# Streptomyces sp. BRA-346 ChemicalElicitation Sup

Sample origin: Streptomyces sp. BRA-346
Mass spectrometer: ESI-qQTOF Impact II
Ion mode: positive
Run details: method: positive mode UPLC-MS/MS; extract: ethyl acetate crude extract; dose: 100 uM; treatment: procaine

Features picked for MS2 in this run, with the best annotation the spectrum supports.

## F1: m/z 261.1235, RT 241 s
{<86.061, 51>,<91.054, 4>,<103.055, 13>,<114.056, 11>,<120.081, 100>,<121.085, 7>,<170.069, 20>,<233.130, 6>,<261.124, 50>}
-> The ion is C14H17N2O3+.

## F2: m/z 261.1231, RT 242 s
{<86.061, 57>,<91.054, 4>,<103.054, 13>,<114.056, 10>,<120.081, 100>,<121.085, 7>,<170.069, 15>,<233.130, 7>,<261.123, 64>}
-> [M+H]+ of C14H16N2O3. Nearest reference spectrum cyclo(-L-Phe-D-6-Hyp), O=C1C(Cc2ccccc2)NC(=O)C2(O)CCCN12; the fit is partial, so an isomer is as likely.

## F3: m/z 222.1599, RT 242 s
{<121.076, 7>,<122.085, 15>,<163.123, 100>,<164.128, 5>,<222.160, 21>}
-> C12H20N3O+; most likely C12H19N3O as [M+H]+. No structure assigned.

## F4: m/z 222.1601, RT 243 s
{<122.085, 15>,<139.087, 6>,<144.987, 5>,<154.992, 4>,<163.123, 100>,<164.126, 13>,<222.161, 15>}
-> C12H20N3O+; most likely C12H19N3O as [M+H]+. No structure assigned.

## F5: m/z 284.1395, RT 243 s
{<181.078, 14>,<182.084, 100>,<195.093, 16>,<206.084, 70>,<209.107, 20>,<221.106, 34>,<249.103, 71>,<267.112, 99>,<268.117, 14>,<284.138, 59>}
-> Unknown.

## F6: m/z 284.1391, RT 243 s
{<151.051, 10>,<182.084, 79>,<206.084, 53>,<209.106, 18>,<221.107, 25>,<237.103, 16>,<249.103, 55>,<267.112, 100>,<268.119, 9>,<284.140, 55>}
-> Unknown.

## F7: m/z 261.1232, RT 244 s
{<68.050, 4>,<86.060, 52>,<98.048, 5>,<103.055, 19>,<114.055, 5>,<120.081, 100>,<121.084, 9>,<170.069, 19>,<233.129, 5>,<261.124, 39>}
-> The ion is C14H17N2O3+.

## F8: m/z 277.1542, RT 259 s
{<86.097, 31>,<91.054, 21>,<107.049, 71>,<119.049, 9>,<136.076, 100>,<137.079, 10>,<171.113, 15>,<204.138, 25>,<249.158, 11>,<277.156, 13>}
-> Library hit: Cyclo(Tyr-Leu); C15H20N2O3; [M+H]+; CC(C)CC1NC(=O)C(Cc2ccc(O)cc2)NC1=O. No standard was run, so an isomer is possible.

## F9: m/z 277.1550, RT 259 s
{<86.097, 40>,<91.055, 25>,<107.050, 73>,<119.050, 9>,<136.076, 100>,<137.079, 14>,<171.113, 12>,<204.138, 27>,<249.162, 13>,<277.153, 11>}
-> Diagnostic: 136.076 tyrosine immonium, 107.050 hydroxybenzyl. Level 2: Cyclo(Tyr-Leu) | C15H20N2O3 | [M+H]+ | CC(C)CC1NC(=O)C(Cc2ccc(O)cc2)NC1=O Stereochemistry is not determined.

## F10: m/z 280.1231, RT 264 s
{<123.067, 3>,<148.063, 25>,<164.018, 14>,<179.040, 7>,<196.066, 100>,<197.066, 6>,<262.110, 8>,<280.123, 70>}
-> Assigned ions: 196.066 C7H10N5S+, 164.018 C8H6NOS+, 148.063 C6H6N5+. C12H18N5OS+; most likely C12H17N5OS as [M+H]+. No structure assigned.

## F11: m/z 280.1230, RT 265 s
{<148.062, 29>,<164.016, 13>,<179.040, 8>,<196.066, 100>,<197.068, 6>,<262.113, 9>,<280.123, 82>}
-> C12H18N5OS+; most likely C12H17N5OS as [M+H]+. No structure assigned.

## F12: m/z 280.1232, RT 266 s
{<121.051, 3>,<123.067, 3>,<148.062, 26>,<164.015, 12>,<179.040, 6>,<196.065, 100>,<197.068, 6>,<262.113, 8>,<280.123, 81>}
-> Peaks explained: 262.113 C12H16N5S+, 196.065 C7H10N5S+, 179.040 C7H7N4S+, 148.062 C6H6N5+. C12H18N5OS+; most likely C12H17N5OS as [M+H]+. No structure assigned.

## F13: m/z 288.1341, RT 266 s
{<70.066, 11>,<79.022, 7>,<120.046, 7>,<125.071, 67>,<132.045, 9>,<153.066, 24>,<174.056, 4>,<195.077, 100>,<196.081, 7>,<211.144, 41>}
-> The ion is C15H18N3O3+.

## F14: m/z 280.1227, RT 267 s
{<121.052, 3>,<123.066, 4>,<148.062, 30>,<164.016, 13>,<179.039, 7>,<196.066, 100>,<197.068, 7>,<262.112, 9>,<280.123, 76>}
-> Peaks explained: 196.066 C7H10N5S+, 148.062 C6H6N5+, 123.066 C5H7N4+. C12H18N5OS+; most likely C12H17N5OS as [M+H]+. No structure assigned.

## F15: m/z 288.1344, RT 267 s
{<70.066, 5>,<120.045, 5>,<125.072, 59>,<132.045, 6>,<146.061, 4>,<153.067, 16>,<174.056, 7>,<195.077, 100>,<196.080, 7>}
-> Peaks explained: 195.077 C9H11N2O3+, 174.056 C10H8NO2+, 153.067 C7H9N2O2+, 125.072 C6H9N2O+. The ion is C15H18N3O3+.

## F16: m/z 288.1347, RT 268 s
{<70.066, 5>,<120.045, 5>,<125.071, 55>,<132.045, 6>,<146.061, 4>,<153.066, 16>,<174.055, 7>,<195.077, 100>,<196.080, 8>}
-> The ion is C15H18N3O3+.

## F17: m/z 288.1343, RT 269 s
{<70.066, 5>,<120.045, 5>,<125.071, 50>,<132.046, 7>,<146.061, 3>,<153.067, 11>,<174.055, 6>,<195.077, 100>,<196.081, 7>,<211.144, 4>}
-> Assigned ions: 195.077 C9H11N2O3+, 153.067 C7H9N2O2+, 132.046 C8H6NO+, 125.071 C6H9N2O+. The ion is C15H18N3O3+.

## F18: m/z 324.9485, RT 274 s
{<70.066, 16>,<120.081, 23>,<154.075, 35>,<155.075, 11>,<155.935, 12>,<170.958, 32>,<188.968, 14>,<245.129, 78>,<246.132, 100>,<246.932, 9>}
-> Unassigned.

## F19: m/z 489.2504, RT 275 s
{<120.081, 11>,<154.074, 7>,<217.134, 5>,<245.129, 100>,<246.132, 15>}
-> The ion is C28H33N4O4+. Likely class: Carboxylic acids and derivatives.

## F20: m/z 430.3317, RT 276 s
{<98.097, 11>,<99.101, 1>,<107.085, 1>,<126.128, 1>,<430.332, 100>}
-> Assigned ions: 126.128 C8H16N+, 98.097 C6H12N+. The ion is C27H44NO3+.

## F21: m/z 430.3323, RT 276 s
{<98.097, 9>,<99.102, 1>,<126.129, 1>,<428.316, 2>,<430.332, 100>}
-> C27H44NO3+; most likely C27H43NO3 as [M+H]+. No structure assigned.

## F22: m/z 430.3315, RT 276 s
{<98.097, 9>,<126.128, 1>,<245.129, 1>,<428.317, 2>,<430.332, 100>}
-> Fragments: 126.128 C8H16N+, 98.097 C6H12N+. C27H44NO3+; most likely C27H43NO3 as [M+H]+. No structure assigned.

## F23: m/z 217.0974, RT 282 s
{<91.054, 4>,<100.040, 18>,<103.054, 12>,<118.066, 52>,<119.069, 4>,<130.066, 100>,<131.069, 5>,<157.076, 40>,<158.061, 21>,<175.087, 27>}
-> The ion is C12H13N2O2+.

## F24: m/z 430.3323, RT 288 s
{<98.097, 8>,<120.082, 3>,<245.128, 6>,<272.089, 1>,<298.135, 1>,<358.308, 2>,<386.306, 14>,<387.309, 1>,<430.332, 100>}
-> Fragments: 386.306 C25H40NO2+, 120.082 C8H10N+, 98.097 C6H12N+. The ion is C27H44NO3+.

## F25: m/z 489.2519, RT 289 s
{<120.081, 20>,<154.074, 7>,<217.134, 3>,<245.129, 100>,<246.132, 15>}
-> Assigned ions: 245.129 C14H17N2O2+, 120.081 C8H10N+. The ion is C28H33N4O4+.

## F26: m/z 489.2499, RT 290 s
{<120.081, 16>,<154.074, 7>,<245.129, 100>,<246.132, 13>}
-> The ion is C28H33N4O4+.

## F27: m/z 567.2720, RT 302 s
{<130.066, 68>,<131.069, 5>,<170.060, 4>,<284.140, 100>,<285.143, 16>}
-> Fragments: 170.060 C11H8NO+, 130.066 C9H8N+. The ion is C32H35N6O4+. Likely class: Carboxylic acids and derivatives.

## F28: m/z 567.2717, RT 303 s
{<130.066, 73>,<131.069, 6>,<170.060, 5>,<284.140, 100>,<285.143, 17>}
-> The ion is C32H35N6O4+.

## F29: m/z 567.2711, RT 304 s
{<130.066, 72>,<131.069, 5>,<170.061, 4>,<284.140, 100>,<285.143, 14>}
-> Fragments: 170.061 C11H8NO+, 130.066 C9H8N+. The ion is C32H35N6O4+.

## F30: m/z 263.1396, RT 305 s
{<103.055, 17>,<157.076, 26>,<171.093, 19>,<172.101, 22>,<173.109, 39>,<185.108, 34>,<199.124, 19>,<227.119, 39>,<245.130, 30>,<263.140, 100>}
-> The ion is C14H19N2O3+.

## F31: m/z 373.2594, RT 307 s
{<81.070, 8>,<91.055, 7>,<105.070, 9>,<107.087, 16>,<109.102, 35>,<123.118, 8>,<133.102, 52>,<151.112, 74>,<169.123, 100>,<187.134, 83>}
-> The ion is C20H37O6+.

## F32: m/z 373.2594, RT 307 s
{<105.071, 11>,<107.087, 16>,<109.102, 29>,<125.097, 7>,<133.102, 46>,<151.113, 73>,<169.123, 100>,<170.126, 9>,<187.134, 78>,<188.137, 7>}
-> The ion is C20H37O6+.

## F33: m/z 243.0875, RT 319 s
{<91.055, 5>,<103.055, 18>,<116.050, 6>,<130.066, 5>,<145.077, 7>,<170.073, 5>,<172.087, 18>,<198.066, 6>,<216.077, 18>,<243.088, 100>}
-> Putatively lumichrome (C12H10N4O2, [M+H]+): Cc1cc2nc3[nH]c(=O)[nH]c(=O)c3nc2cc1C

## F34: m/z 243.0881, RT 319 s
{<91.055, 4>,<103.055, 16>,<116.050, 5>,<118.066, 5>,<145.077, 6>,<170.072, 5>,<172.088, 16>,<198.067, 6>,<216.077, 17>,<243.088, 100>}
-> Peaks explained: 216.077 C11H10N3O2+, 198.067 C11H8N3O+, 172.088 C10H10N3+, 145.077 C9H9N2+, 116.050 C8H6N+, 103.055 C8H7+. lumichrome, C12H10N4O2, [M+H]+, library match (level 2). SMILES Cc1cc2nc3[nH]c(=O)[nH]c(=O)c3nc2cc1C

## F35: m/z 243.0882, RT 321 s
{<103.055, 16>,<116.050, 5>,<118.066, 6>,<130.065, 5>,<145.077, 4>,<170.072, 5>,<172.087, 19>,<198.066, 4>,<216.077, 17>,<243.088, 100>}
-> Assigned ions: 216.077 C11H10N3O2+, 103.055 C8H7+. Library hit: lumichrome; C12H10N4O2; [M+H]+; Cc1cc2nc3[nH]c(=O)[nH]c(=O)c3nc2cc1C.

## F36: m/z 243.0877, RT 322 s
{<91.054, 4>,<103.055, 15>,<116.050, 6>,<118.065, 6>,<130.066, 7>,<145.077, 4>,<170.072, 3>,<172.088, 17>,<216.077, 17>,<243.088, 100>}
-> Assigned ions: 216.077 C11H10N3O2+, 172.088 C10H10N3+, 103.055 C8H7+. Neutral formula C12H10N4O2 ([M+H]+); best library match lumichrome, SMILES Cc1cc2nc3[nH]c(=O)[nH]c(=O)c3nc2cc1C. Stereochemistry is not determined.

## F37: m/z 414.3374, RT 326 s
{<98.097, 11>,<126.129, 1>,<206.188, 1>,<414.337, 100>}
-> The ion is C27H44NO2+.
Structure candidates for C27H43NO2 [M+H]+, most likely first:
- 43% Veralkamine, CC1CCC(C(C)C2(C)C3=CCC4C(CC=C5CC(O)CCC54C)C3CC2O)NC1
- 21% Ziebeimine, CC1CCC2C(C)C3=C(CN2C1)C1CC2C(CC(O)C4CC(O)CCC42C)C1CC3
- 4% CC1CCC2C(C)C3C(CC4C5CC=C6CC(O)CCC6(C)C5CCC43C)ON2C1
- 32% something else

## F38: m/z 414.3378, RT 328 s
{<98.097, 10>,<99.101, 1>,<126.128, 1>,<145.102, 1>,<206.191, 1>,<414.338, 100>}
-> Fragment formulas: 206.191 C14H24N+, 145.102 C11H13+, 126.128 C8H16N+, 98.097 C6H12N+. C27H44NO2+; most likely C27H43NO2 as [M+H]+. No structure assigned.
Structure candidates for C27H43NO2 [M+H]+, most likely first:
- 13% CC1CCC2C(C)C3C(CC4C5C(O)C=C6CC(O)CCC6(C)C5CCC43C)N2C1
- 11% Rubijervine, CC1CCC2C(C)C3C(CC4C5CC=C6CC(O)CCC6(C)C5CC(O)C43C)N2C1
- 5% Veralkamine, CC1CCC(C(C)C2(C)C3=CCC4C(CC=C5CC(O)CCC54C)C3CC2O)NC1
- 3% Petiline, CC1CCC(C(C)C2CCC3C4CC(=O)C5CC(O)CCC5(C)C4CCC23C)=NC1
- 68% something else
